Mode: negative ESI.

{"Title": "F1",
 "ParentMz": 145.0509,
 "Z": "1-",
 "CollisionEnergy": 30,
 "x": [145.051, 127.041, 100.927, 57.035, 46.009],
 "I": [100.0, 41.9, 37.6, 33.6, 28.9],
 "assignment": ["precursor", "C6H7O3- loss of H2O", "", "C3H5O- loss of C3H4O3", ""]}
ID: The ion is C6H9O4-. Elutes at 1.4 min.

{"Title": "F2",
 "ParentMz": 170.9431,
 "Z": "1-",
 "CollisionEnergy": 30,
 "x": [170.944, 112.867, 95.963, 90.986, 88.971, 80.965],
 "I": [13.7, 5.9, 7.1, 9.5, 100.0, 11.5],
 "assignment": ["precursor", "", "", "C2H3O2S- loss of SO3", "C2HO2S- loss of H2O3S", "HO3S- loss of C2H2O2S"]}
ID: Ion C2H3O5S2-, likely [M-H]- of C2H4O5S2; structure open. Elutes at 0.7 min.
Possible structures for C2H4O5S2 [M-H]- (probability): 14% 2-sulfosulfanylacetic acid, O=C(O)CSS(=O)(=O)O; 13% O=C(S)C(O)S(=O)(=O)O (in silico); 7% 2-sulfanyl-2-sulfoacetic acid, O=C(O)C(S)S(=O)(=O)O; 66% not listed

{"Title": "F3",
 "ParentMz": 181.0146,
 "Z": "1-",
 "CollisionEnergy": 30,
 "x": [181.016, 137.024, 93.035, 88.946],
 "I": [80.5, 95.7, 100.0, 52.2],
 "assignment": ["precursor", "C7H5O3- loss of CO2", "C6H5O- loss of C2O4", ""]}
ID: Ion C8H5O5-, likely [M-H]- of C8H6O5; structure open. Elutes at 0.7 min.
Possible structures for C8H6O5 [M-H]- (probability): 35% 2-hydroxyisophthalic acid, O=C(O)c1cccc(C(=O)O)c1O; 14% 3-Hydroxyphthalic acid, O=C(O)c1cccc(O)c1C(=O)O; 9% 4-Hydroxyisophthalic acid, O=C(O)c1ccc(O)c(C(=O)O)c1; 42% not listed

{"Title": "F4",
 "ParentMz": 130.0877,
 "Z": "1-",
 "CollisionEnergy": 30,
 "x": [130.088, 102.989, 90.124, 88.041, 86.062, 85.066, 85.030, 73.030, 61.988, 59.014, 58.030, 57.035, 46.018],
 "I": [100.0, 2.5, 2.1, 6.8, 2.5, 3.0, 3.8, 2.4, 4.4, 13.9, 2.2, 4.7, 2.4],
 "assignment": ["precursor", "", "", "C3H6NO2- loss of C3H6", "", "C5H9O- loss of CH3NO", "C4H5O2- loss of C2H7N", "C3H5O2- loss of C3H7N", "", "C2H3O2- loss of C4H9N", "C2H4NO- loss of C4H8O", "C3H5O- loss of C3H7NO", ""]}
ID: The ion is C6H12NO2-. Elutes at 1.5 min.

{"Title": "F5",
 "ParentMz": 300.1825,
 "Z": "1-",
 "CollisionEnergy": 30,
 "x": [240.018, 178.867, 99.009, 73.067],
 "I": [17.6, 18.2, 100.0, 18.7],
 "assignment": ["", "", "C4H3O3-", ""]}
ID: The ion is C15H26NO5-. Elutes at 1.1 min.

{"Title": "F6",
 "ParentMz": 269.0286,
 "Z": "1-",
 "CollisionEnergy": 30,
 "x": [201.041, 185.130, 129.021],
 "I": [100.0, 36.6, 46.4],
 "assignment": ["C8H9O6- loss of CHNaO2", "", ""]}
ID: The ion is C9H10NaO8-. This ion alone may not settle the call. Elutes at 1.3 min.

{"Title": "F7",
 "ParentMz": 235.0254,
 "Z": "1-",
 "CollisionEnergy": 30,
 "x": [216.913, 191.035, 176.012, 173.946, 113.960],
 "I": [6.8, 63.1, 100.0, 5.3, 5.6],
 "assignment": ["", "C10H7O4- loss of CO2", "", "", ""]}
ID: Ion C11H7O6-, likely [M-H]- of C11H8O6; structure open. Elutes at 1.1 min.
Possible structures for C11H8O6 [M-H]- (probability): 8% 7-hydroxy-6-methoxy-2-oxochromene-3-carboxylic acid, COc1cc2cc(C(=O)O)c(=O)oc2cc1O; 7% 6-Methoxy-8-hydroxyisocoumarin-3-carboxylic acid, COc1cc(O)c2c(=O)oc(C(=O)O)cc2c1; 3% 5-hydroxy-7-methoxy-4-oxochromene-2-carboxylic acid, COc1cc(O)c2c(=O)cc(C(=O)O)oc2c1; 82% not listed

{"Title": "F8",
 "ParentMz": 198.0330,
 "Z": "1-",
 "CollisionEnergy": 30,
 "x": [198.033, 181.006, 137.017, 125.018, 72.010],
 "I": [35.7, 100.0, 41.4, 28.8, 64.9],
 "assignment": ["precursor", "C9H6ClO2- loss of NH3", "C8H6Cl- loss of CH3NO2", "C7H6Cl- loss of C2H3NO2", "C2H2NO2-"]}
ID: The ion is C9H9ClNO2-. Class: Carboxylic acids and derivatives. Elutes at 1.8 min.

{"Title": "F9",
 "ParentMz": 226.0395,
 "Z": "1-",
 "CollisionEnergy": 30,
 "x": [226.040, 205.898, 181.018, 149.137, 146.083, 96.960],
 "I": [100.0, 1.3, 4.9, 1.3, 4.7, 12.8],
 "assignment": ["precursor", "", "C5H9O5S- loss of CH3NO", "", "C6H12NO3- loss of SO3", "HO4S-"]}
ID: Ion C6H12NO6S-, likely [M-H]- of C6H13NO6S; structure open. Elutes at 0.9 min.
Possible structures for C6H13NO6S [M-H]- (probability): 15% CC(C)(COS(=O)(=O)O)C(O)C(N)=O (in silico); 85% not listed

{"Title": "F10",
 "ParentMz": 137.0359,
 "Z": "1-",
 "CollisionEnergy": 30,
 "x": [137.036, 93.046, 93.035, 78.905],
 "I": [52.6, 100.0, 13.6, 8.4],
 "assignment": ["precursor", "C5H5N2- loss of CO2", "", ""]}
ID: Ion C6H5N2O2-, likely [M-H]- of C6H6N2O2; structure open. Elutes at 0.9 min.
Possible structures for C6H6N2O2 [M-H]- (probability): 17% Urocanic acid, O=C(O)C=Cc1cnc[nH]1; 4% 1H-1,3-diazepine-7-carboxylic acid, O=C(O)C1=CC=CN=CN1; 3% 2-aminonicotinic acid, Nc1ncccc1C(=O)O; 76% not listed

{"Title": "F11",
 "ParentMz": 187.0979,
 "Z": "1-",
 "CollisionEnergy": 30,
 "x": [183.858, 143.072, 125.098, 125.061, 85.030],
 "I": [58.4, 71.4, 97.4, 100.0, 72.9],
 "assignment": ["", "C7H11O3- loss of C2H4O", "C8H13O- loss of CH2O3", "C7H9O2- loss of C2H6O2", "C4H5O2-"]}
ID: The ion is C9H15O4-. Elutes at 1.4 min.

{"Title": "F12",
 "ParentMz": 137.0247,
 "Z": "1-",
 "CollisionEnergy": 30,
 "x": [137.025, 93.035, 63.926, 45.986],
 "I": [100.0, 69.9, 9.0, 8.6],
 "assignment": ["precursor", "C6H5O- loss of CO2", "", ""]}
ID: Ion C7H5O3-, likely [M-H]- of C7H6O3; structure open. Elutes at 1.7 min.
Possible structures for C7H6O3 [M-H]- (probability): 37% Salicylic acid, O=C(O)c1ccccc1O; 4% 4-Hydroxybenzoic acid, O=C(O)c1ccc(O)cc1; 59% not listed

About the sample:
Species: Thermus thermophilus
Mass spectrometer: Thermo Orbitrap Exploris 120
Material: sterilized milk culture
Method: negative ion mode
Group: thermophile
Treatment: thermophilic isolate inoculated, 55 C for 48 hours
Strain: isolate AR1
Sample: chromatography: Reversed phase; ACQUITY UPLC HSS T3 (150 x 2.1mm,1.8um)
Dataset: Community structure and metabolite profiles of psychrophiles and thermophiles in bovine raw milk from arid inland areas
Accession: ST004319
